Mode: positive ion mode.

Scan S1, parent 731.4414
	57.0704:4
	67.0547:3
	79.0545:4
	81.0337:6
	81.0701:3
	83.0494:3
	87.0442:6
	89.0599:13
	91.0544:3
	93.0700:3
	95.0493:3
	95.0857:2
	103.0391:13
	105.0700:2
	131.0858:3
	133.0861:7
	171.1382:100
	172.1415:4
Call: Composition C34H67O16+; not identified further. Class: Carboxylic acids and derivatives. (p = 0.94). Eluted at 5.4 min.
Fragment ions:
  m/z 171.1382 C10H19O2+
  m/z 103.0391 C4H7O3+
  m/z 89.0599 C4H9O2+
  m/z 87.0442 C4H7O2+
  m/z 81.0337 C5H5O+
  m/z 57.0704 C4H9+

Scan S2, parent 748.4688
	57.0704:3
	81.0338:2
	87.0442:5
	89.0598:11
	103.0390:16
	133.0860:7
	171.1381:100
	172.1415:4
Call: C34H70NO16+; most likely C34H66O16 as [M+NH4]+. No structure assigned. Class: Carboxylic acids and derivatives. (p = 0.99). Eluted at 5.4 min.
Fragment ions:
  m/z 171.1381 C10H19O2+
  m/z 103.0390 C4H7O3+
  m/z 89.0598 C4H9O2+
  m/z 87.0442 C4H7O2+
Ranked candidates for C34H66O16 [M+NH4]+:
  CCCCCCCC(=O)OCCOCCOCCOCCOCCOCCOCCOCCOCCOCCOCCOCCOCC(=O)O 0.46
  not listed 0.54

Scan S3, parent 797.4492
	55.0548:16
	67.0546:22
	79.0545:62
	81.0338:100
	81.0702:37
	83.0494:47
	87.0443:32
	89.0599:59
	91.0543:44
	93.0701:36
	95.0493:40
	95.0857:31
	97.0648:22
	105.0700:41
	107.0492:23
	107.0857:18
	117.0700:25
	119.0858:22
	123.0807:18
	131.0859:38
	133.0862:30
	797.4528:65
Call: C36H70NaO17+; most likely C36H70O17 as [M+Na]+. No structure assigned. Class: Carboxylic acids and derivatives. Another ion of the same compound would help confirm this. (p = 0.91). Eluted at 5.4 min.
Fragment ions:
  m/z 797.4528 precursor
  m/z 131.0859 C10H11+
  m/z 123.0807 C8H11O+
  m/z 119.0858 C9H11+
  m/z 117.0700 C9H9+
  m/z 107.0857 C8H11+
  m/z 107.0492 C7H7O+
  m/z 105.0700 C8H9+
  m/z 97.0648 C6H9O+
  m/z 95.0857 C7H11+
  m/z 95.0493 C6H7O+
  m/z 93.0701 C7H9+
  m/z 91.0543 C7H7+
  m/z 89.0599 C4H9O2+
  m/z 87.0443 C4H7O2+
  m/z 83.0494 C5H7O+
  m/z 81.0702 C6H9+
  m/z 81.0338 C5H5O+
  m/z 79.0545 C6H7+
  m/z 67.0546 C5H7+
  m/z 55.0548 C4H7+

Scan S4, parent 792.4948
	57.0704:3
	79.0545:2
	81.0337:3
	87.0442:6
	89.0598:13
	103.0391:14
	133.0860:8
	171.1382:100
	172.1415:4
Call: C36H74NO17+; most likely C36H70O17 as [M+NH4]+. No structure assigned. Class: Carboxylic acids and derivatives. (p = 0.95). Eluted at 5.4 min.
Fragment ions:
  m/z 171.1382 C10H19O2+
  m/z 103.0391 C4H7O3+
  m/z 89.0598 C4H9O2+
  m/z 87.0442 C4H7O2+

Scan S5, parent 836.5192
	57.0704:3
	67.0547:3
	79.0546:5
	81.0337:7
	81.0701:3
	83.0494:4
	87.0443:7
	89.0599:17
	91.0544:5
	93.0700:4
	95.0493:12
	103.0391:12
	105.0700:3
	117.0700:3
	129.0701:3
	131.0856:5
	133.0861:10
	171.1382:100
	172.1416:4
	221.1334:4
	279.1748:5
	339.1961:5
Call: C38H78NO18+; most likely C38H74O18 as [M+NH4]+. No structure assigned. Class: Carboxylic acids and derivatives. (p = 0.91). Eluted at 5.4 min.
Fragment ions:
  m/z 339.1961 C22H27O3+
  m/z 279.1748 C20H23O+
  m/z 171.1382 C10H19O2+
  m/z 131.0856 C10H11+
  m/z 103.0391 C4H7O3+
  m/z 95.0493 C6H7O+
  m/z 91.0544 C7H7+
  m/z 89.0599 C4H9O2+
  m/z 87.0443 C4H7O2+
  m/z 83.0494 C5H7O+
  m/z 81.0337 C5H5O+
  m/z 79.0546 C6H7+
Ranked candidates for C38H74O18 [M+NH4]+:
  CCCCCCCC(=O)OCCOCCOCCOCCOCCOCCOCCOCCOCCOCCOCCOCCOCCOCCOCC(=O)O (in silico) 0.09
  CC(C)(C)OC(=O)COCCOCCOCCOCCOCCOCCOCCOCCOCCOCCOCCOCCOCCOCC(=O)OC(C)(C)C 0.04
  CCCCC(CC)C(=O)OCCOCCOCCOCCOCCOCCOCCOCCOCCOCCOCCOCCOCCOCCOCC(=O)O (in silico) 0.03
  not listed 0.84

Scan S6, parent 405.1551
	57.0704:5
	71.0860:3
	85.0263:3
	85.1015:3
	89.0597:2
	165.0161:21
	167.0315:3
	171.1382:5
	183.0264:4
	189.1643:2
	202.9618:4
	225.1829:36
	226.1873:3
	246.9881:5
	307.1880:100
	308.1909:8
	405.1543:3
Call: C16H30NaO8S+; most likely C16H30O8S as [M+Na]+. No structure assigned. Class: Fatty Acyls. (p = 0.97). Eluted at 5.4 min.
Fragment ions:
  m/z 405.1543 precursor
  m/z 307.1880 C16H28NaO4+
  m/z 246.9881 C6H8NaO7S+
  m/z 225.1829 C12H26NaO2+
  m/z 171.1382 C10H19O2+
  m/z 57.0704 C4H9+
Ranked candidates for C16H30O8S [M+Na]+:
  4-(2-decoxyethoxy)-4-oxo-3-sulfobutanoic acid, CCCCCCCCCCOCCOC(=O)C(CC(=O)O)S(=O)(=O)O 0.24
  CCCCCCCCCCOCCOC(=O)CC(C(=O)O)S(=O)(=O)O (in silico) 0.13
  not listed 0.63

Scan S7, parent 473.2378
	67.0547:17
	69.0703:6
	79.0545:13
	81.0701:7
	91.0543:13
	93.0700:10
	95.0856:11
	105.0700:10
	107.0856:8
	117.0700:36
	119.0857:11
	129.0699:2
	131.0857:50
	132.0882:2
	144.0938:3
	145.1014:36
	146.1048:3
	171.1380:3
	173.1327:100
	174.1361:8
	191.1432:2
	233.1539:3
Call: Composition C23H37O10+; not identified further. (p = 0.99). Eluted at 5.5 min.
Fragment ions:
  m/z 173.1327 C13H17+
  m/z 145.1014 C11H13+
  m/z 131.0857 C10H11+
  m/z 119.0857 C9H11+
  m/z 117.0700 C9H9+
  m/z 107.0856 C8H11+
  m/z 105.0700 C8H9+
  m/z 95.0856 C7H11+
  m/z 93.0700 C7H9+
  m/z 91.0543 C7H7+
  m/z 81.0701 C6H9+
  m/z 79.0545 C6H7+
  m/z 69.0703 C5H9+
  m/z 67.0547 C5H7+

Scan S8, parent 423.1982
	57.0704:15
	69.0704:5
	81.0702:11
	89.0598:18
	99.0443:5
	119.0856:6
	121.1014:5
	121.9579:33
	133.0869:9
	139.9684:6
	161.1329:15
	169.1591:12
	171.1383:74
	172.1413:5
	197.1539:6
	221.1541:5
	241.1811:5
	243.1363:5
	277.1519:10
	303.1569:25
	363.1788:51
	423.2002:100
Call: C20H32NaO8+; most likely C20H32O8 as [M+Na]+. No structure assigned. (p = 0.97). Eluted at 5.5 min.
Fragment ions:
  m/z 423.2002 precursor
  m/z 363.1788 C18H28NaO6+
  m/z 303.1569 C16H24NaO4+
  m/z 243.1363 C14H20NaO2+
  m/z 241.1811 C14H25O3+
  m/z 221.1541 C14H21O2+
  m/z 197.1539 C12H21O2+
  m/z 171.1383 C10H19O2+
  m/z 169.1591 C11H21O+
  m/z 161.1329 C12H17+
  m/z 121.1014 C9H13+
  m/z 119.0856 C9H11+
  m/z 99.0443 C5H7O2+
  m/z 89.0598 C4H9O2+
  m/z 81.0702 C6H9+
  m/z 69.0704 C5H9+
  m/z 57.0704 C4H9+

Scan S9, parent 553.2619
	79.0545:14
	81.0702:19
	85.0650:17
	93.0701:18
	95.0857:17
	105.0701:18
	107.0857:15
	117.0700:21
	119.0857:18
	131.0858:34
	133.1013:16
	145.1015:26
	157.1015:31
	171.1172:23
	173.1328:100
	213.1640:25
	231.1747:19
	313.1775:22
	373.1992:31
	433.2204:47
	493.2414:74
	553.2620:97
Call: C26H42NaO11+; most likely C26H42O11 as [M+Na]+. No structure assigned. (p = 0.93). Eluted at 5.5 min.
Fragment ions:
  m/z 553.2620 precursor
  m/z 493.2414 C24H38NaO9+
  m/z 433.2204 C22H34NaO7+
  m/z 373.1992 C20H30NaO5+
  m/z 313.1775 C18H26NaO3+
  m/z 231.1747 C16H23O+
  m/z 213.1640 C16H21+
  m/z 173.1328 C13H17+
  m/z 171.1172 C13H15+
  m/z 157.1015 C12H13+
  m/z 145.1015 C11H13+
  m/z 131.0858 C10H11+
  m/z 119.0857 C9H11+
  m/z 117.0700 C9H9+
  m/z 107.0857 C8H11+
  m/z 105.0701 C8H9+
  m/z 95.0857 C7H11+
  m/z 93.0701 C7H9+
  m/z 85.0650 C5H9O+
  m/z 81.0702 C6H9+
  m/z 79.0545 C6H7+

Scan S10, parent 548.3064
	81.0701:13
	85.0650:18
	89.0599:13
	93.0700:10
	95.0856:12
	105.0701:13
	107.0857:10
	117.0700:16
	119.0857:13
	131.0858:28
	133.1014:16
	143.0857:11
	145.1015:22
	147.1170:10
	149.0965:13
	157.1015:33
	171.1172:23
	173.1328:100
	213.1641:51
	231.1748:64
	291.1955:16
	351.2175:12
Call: C26H46NO11+; most likely C26H42O11 as [M+NH4]+. No structure assigned. (p = 0.95). Eluted at 5.5 min.
Fragment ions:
  m/z 351.2175 C20H31O5+
  m/z 291.1955 C18H27O3+
  m/z 231.1748 C16H23O+
  m/z 213.1641 C16H21+
  m/z 173.1328 C13H17+
  m/z 171.1172 C13H15+
  m/z 157.1015 C12H13+
  m/z 149.0965 C10H13O+
  m/z 147.1170 C11H15+
  m/z 145.1015 C11H13+
  m/z 143.0857 C11H11+
  m/z 131.0858 C10H11+
  m/z 119.0857 C9H11+
  m/z 117.0700 C9H9+
  m/z 107.0857 C8H11+
  m/z 105.0701 C8H9+
  m/z 95.0856 C7H11+
  m/z 93.0700 C7H9+
  m/z 89.0599 C4H9O2+
  m/z 85.0650 C5H9O+
  m/z 81.0701 C6H9+

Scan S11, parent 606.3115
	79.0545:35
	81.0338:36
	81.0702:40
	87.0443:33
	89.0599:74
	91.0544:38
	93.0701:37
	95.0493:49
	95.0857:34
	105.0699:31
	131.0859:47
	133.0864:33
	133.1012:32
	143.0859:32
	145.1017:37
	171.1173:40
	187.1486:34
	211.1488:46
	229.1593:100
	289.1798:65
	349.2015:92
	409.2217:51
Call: C28H48NO13+; most likely C28H44O13 as [M+NH4]+. No structure assigned. (p = 0.97). Eluted at 5.5 min.
Fragment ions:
  m/z 409.2217 C22H33O7+
  m/z 349.2015 C20H29O5+
  m/z 289.1798 C18H25O3+
  m/z 229.1593 C16H21O+
  m/z 211.1488 C16H19+
  m/z 187.1486 C14H19+
  m/z 171.1173 C13H15+
  m/z 145.1017 C11H13+
  m/z 143.0859 C11H11+
  m/z 131.0859 C10H11+
  m/z 105.0699 C8H9+
  m/z 95.0857 C7H11+
  m/z 95.0493 C6H7O+
  m/z 93.0701 C7H9+
  m/z 91.0544 C7H7+
  m/z 89.0599 C4H9O2+
  m/z 87.0443 C4H7O2+
  m/z 81.0702 C6H9+
  m/z 81.0338 C5H5O+
  m/z 79.0545 C6H7+

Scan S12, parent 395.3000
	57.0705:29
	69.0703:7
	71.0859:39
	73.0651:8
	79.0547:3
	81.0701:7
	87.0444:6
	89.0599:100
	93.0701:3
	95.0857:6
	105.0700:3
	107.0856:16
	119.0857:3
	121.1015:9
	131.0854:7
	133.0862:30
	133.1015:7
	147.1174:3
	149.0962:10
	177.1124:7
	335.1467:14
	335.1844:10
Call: C20H43O7+; most likely C20H42O7 as [M+H]+. No structure assigned. Class: Organooxygen compounds. (p = 0.94). Eluted at 5.5 min.
Fragment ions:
  m/z 149.0962 C10H13O+
  m/z 131.0854 C10H11+
  m/z 121.1015 C9H13+
  m/z 107.0856 C8H11+
  m/z 95.0857 C7H11+
  m/z 89.0599 C4H9O2+
  m/z 87.0444 C4H7O2+
  m/z 81.0701 C6H9+
  m/z 73.0651 C4H9O+
  m/z 71.0859 C5H11+
  m/z 69.0703 C5H9+
  m/z 57.0705 C4H9+
Ranked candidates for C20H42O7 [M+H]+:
  CCCCCCCCOCCOCCOCCOCCOCCOCCO 0.46
  not listed 0.54

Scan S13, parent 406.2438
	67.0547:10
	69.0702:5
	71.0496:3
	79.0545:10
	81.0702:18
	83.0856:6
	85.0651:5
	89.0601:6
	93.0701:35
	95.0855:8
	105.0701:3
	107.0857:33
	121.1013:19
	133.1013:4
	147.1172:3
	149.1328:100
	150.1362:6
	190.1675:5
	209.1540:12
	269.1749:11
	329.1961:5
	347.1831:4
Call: C19H36NO8+; most likely C19H32O8 as [M+NH4]+. No structure assigned. Class: Carboxylic acids and derivatives. (p = 0.99). Eluted at 5.5 min.
Fragment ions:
  m/z 329.1961 C17H29O6+
  m/z 269.1749 C15H25O4+
  m/z 209.1540 C13H21O2+
  m/z 149.1328 C11H17+
  m/z 121.1013 C9H13+
  m/z 107.0857 C8H11+
  m/z 95.0855 C7H11+
  m/z 93.0701 C7H9+
  m/z 89.0601 C4H9O2+
  m/z 85.0651 C5H9O+
  m/z 83.0856 C6H11+
  m/z 81.0702 C6H9+
  m/z 79.0545 C6H7+
  m/z 69.0702 C5H9+
  m/z 67.0547 C5H7+

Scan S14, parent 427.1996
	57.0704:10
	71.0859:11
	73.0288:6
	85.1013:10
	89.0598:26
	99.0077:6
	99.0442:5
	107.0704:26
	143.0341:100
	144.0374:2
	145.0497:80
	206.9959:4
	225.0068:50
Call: C18H35O9S+; most likely C18H34O9S as [M+H]+. No structure assigned. Class: Fatty Acyls. (p = 0.97). Eluted at 5.5 min.
Fragment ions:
  m/z 225.0068 C6H9O7S+
  m/z 206.9959 C6H7O6S+
  m/z 145.0497 C6H9O4+
  m/z 143.0341 C6H7O4+
  m/z 107.0704 C4H11O3+
  m/z 99.0442 C5H7O2+
  m/z 99.0077 C4H3O3+
  m/z 89.0598 C4H9O2+
  m/z 85.1013 C6H13+
  m/z 73.0288 C3H5O2+
  m/z 71.0859 C5H11+
  m/z 57.0704 C4H9+
Ranked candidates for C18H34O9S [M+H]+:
  CCCCCCCCCCOCCOCCOC(=O)CC(C(=O)O)S(=O)(=O)O (in silico) 0.09
  CCCCCCCCCCOCCOCCOC(=O)C(CC(=O)O)S(=O)(=O)O (in silico) 0.07
  not listed 0.84

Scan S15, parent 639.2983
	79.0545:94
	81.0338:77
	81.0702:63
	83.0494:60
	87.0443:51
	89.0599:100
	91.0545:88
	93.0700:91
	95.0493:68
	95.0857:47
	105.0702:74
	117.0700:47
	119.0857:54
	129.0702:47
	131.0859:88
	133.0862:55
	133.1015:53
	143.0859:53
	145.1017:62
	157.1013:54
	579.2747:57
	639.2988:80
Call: C30H48NaO13+; most likely C30H48O13 as [M+Na]+. No structure assigned. Another ion of the same compound would help confirm this. (p = 0.90). Eluted at 5.5 min.
Fragment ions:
  m/z 639.2988 precursor
  m/z 157.1013 C12H13+
  m/z 145.1017 C11H13+
  m/z 143.0859 C11H11+
  m/z 131.0859 C10H11+
  m/z 129.0702 C10H9+
  m/z 119.0857 C9H11+
  m/z 117.0700 C9H9+
  m/z 105.0702 C8H9+
  m/z 95.0857 C7H11+
  m/z 95.0493 C6H7O+
  m/z 93.0700 C7H9+
  m/z 91.0545 C7H7+
  m/z 89.0599 C4H9O2+
  m/z 87.0443 C4H7O2+
  m/z 83.0494 C5H7O+
  m/z 81.0702 C6H9+
  m/z 81.0338 C5H5O+
  m/z 79.0545 C6H7+

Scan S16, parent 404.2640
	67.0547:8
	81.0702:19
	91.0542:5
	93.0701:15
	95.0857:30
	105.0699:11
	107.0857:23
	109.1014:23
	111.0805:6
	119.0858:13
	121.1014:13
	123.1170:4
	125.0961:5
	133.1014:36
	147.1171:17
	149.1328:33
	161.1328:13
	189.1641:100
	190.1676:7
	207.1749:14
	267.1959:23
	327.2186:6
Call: C20H38NO7+; most likely C20H34O7 as [M+NH4]+. No structure assigned. (p = 0.99). Eluted at 5.6 min.
Fragment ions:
  m/z 267.1959 C16H27O3+
  m/z 207.1749 C14H23O+
  m/z 189.1641 C14H21+
  m/z 161.1328 C12H17+
  m/z 149.1328 C11H17+
  m/z 147.1171 C11H15+
  m/z 125.0961 C8H13O+
  m/z 123.1170 C9H15+
  m/z 121.1014 C9H13+
  m/z 119.0858 C9H11+
  m/z 111.0805 C7H11O+
  m/z 109.1014 C8H13+
  m/z 107.0857 C8H11+
  m/z 105.0699 C8H9+
  m/z 95.0857 C7H11+
  m/z 93.0701 C7H9+
  m/z 91.0542 C7H7+
  m/z 81.0702 C6H9+
  m/z 67.0547 C5H7+

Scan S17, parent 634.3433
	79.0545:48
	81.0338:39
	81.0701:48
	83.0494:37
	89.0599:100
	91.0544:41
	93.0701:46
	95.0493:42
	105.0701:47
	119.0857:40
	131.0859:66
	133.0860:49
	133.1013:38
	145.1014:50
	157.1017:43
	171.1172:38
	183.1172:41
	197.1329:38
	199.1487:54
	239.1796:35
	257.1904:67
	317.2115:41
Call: C30H52NO13+; most likely C30H48O13 as [M+NH4]+. No structure assigned. (p = 0.95). Eluted at 5.6 min.
Fragment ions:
  m/z 317.2115 C20H29O3+
  m/z 257.1904 C18H25O+
  m/z 239.1796 C18H23+
  m/z 199.1487 C15H19+
  m/z 197.1329 C15H17+
  m/z 183.1172 C14H15+
  m/z 171.1172 C13H15+
  m/z 157.1017 C12H13+
  m/z 145.1014 C11H13+
  m/z 131.0859 C10H11+
  m/z 119.0857 C9H11+
  m/z 105.0701 C8H9+
  m/z 95.0493 C6H7O+
  m/z 93.0701 C7H9+
  m/z 91.0544 C7H7+
  m/z 89.0599 C4H9O2+
  m/z 83.0494 C5H7O+
  m/z 81.0701 C6H9+
  m/z 81.0338 C5H5O+
  m/z 79.0545 C6H7+

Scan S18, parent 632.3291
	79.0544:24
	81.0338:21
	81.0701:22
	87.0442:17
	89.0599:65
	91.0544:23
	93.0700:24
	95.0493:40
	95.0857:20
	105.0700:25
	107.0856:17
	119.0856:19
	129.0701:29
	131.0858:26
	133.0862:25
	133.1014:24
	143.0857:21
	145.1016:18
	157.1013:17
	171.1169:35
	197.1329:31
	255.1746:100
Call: C30H50NO13+; most likely C30H46O13 as [M+NH4]+. No structure assigned. (p = 0.95). Eluted at 5.6 min.
Fragment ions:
  m/z 255.1746 C18H23O+
  m/z 197.1329 C15H17+
  m/z 171.1169 C13H15+
  m/z 157.1013 C12H13+
  m/z 145.1016 C11H13+
  m/z 143.0857 C11H11+
  m/z 131.0858 C10H11+
  m/z 129.0701 C10H9+
  m/z 119.0856 C9H11+
  m/z 107.0856 C8H11+
  m/z 105.0700 C8H9+
  m/z 95.0857 C7H11+
  m/z 95.0493 C6H7O+
  m/z 93.0700 C7H9+
  m/z 91.0544 C7H7+
  m/z 89.0599 C4H9O2+
  m/z 87.0442 C4H7O2+
  m/z 81.0701 C6H9+
  m/z 81.0338 C5H5O+
  m/z 79.0544 C6H7+

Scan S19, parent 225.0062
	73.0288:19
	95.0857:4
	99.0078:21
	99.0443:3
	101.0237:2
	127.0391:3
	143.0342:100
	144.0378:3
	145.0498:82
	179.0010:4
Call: Ion formula probably C6H9O7S+. (p = 0.50). Eluted at 5.6 min.
Fragment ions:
  m/z 145.0498 C6H9O4+
  m/z 143.0342 C6H7O4+
  m/z 99.0078 C4H3O3+
  m/z 73.0288 C3H5O2+

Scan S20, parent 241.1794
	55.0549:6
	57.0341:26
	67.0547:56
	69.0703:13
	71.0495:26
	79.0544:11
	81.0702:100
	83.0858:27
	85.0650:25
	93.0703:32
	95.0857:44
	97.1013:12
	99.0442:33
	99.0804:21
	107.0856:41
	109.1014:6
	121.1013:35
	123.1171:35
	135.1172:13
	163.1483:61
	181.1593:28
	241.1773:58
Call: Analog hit: 12-Hydroxy lauric acid | O=C(O)CCCCCCCCCCCO | [M+H-H2O]+ | delta +42.0106 | +C2H2O. (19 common, 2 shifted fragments) Ion formula C14H25O3+. Treat the relationship as a lead only. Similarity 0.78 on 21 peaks. Eluted at 5.6 min.
Fragment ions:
  m/z 241.1773 precursor
  m/z 181.1593 C12H21O+
  m/z 163.1483 C12H19+
  m/z 135.1172 C10H15+
  m/z 123.1171 C9H15+
  m/z 121.1013 C9H13+
  m/z 109.1014 C8H13+
  m/z 107.0856 C8H11+
  m/z 99.0804 C6H11O+
  m/z 99.0442 C5H7O2+
  m/z 97.1013 C7H13+
  m/z 95.0857 C7H11+
  m/z 93.0703 C7H9+
  m/z 85.0650 C5H9O+
  m/z 83.0858 C6H11+
  m/z 81.0702 C6H9+
  m/z 79.0544 C6H7+
  m/z 71.0495 C4H7O+
  m/z 69.0703 C5H9+
  m/z 67.0547 C5H7+
  m/z 57.0341 C3H5O+
  m/z 55.0549 C4H7+

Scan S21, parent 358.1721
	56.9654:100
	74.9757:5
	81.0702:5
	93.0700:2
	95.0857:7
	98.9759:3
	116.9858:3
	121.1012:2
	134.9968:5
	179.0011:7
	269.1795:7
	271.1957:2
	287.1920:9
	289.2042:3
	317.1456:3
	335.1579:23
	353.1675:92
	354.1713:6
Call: No confident match or formula. Eluted at 5.6 min.

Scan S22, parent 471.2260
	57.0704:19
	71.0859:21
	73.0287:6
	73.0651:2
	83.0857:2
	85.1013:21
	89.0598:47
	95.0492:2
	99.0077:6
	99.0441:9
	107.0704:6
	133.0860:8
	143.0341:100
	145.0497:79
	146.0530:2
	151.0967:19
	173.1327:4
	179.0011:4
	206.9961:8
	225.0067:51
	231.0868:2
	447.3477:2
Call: Composition C20H39O10S+; not identified further. Class: Fatty Acyls. (p = 0.97). Eluted at 5.6 min.
Fragment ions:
  m/z 225.0067 C6H9O7S+
  m/z 206.9961 C6H7O6S+
  m/z 173.1327 C13H17+
  m/z 151.0967 C6H15O4+
  m/z 145.0497 C6H9O4+
  m/z 143.0341 C6H7O4+
  m/z 107.0704 C4H11O3+
  m/z 99.0441 C5H7O2+
  m/z 99.0077 C4H3O3+
  m/z 89.0598 C4H9O2+
  m/z 85.1013 C6H13+
  m/z 73.0287 C3H5O2+
  m/z 71.0859 C5H11+
  m/z 57.0704 C4H9+

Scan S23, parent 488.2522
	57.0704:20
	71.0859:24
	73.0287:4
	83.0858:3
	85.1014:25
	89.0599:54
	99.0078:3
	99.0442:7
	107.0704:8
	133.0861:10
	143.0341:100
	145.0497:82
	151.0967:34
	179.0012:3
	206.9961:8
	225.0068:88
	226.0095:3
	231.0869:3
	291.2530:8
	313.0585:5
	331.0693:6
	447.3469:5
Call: C20H42NO10S+; most likely C20H38O10S as [M+NH4]+. No structure assigned. Class: Fatty Acyls. (p = 0.99). Eluted at 5.6 min.
Fragment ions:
  m/z 331.0693 C10H19O10S+
  m/z 291.2530 C16H35O4+
  m/z 225.0068 C6H9O7S+
  m/z 206.9961 C6H7O6S+
  m/z 151.0967 C6H15O4+
  m/z 145.0497 C6H9O4+
  m/z 143.0341 C6H7O4+
  m/z 107.0704 C4H11O3+
  m/z 99.0442 C5H7O2+
  m/z 89.0599 C4H9O2+
  m/z 85.1014 C6H13+
  m/z 73.0287 C3H5O2+
  m/z 71.0859 C5H11+
  m/z 57.0704 C4H9+
Ranked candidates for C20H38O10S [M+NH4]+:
  CCCCCCCCCCOCCOCCOCCOC(=O)CC(C(=O)O)S(=O)(=O)O (in silico) 0.08
  CCCCCCCCCCOCCOCCOCCOC(=O)C(CC(=O)O)S(=O)(=O)O (in silico) 0.06
  not listed 0.86

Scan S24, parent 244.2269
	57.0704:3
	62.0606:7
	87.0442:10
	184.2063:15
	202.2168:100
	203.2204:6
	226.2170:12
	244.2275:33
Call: C14H30NO2+; most likely C14H29NO2 as [M+H]+. No structure assigned. Class: Carboxylic acids and derivatives. (p = 0.99). Eluted at 5.6 min.
Fragment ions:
  m/z 244.2275 precursor
  m/z 226.2170 C14H28NO+
  m/z 202.2168 C12H28NO+
  m/z 184.2063 C12H26N+
  m/z 87.0442 C4H7O2+
  m/z 62.0606 C2H8NO+
Ranked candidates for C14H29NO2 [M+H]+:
  CCCCCCCCCCN(CCO)C(C)=O (in silico) 0.21
  not listed 0.79

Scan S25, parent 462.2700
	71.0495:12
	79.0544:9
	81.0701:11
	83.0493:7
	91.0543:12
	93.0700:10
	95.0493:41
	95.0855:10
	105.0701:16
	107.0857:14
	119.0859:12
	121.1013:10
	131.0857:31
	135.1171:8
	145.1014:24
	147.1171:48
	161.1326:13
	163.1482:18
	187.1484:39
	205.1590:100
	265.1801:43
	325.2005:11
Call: C22H40NO9+; most likely C22H36O9 as [M+NH4]+. No structure assigned. Class: Carboxylic acids and derivatives. (p = 0.99). Eluted at 5.7 min.
Fragment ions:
  m/z 325.2005 C18H29O5+
  m/z 265.1801 C16H25O3+
  m/z 205.1590 C14H21O+
  m/z 187.1484 C14H19+
  m/z 163.1482 C12H19+
  m/z 161.1326 C12H17+
  m/z 147.1171 C11H15+
  m/z 145.1014 C11H13+
  m/z 135.1171 C10H15+
  m/z 131.0857 C10H11+
  m/z 121.1013 C9H13+
  m/z 119.0859 C9H11+
  m/z 107.0857 C8H11+
  m/z 105.0701 C8H9+
  m/z 95.0855 C7H11+
  m/z 95.0493 C6H7O+
  m/z 93.0700 C7H9+
  m/z 91.0543 C7H7+
  m/z 83.0493 C5H7O+
  m/z 81.0701 C6H9+
  m/z 79.0544 C6H7+
  m/z 71.0495 C4H7O+

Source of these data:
MS platform: Q Exactive
Method: C18 RP-UHPLC Q Exactive positive
Run type: blank
Dataset: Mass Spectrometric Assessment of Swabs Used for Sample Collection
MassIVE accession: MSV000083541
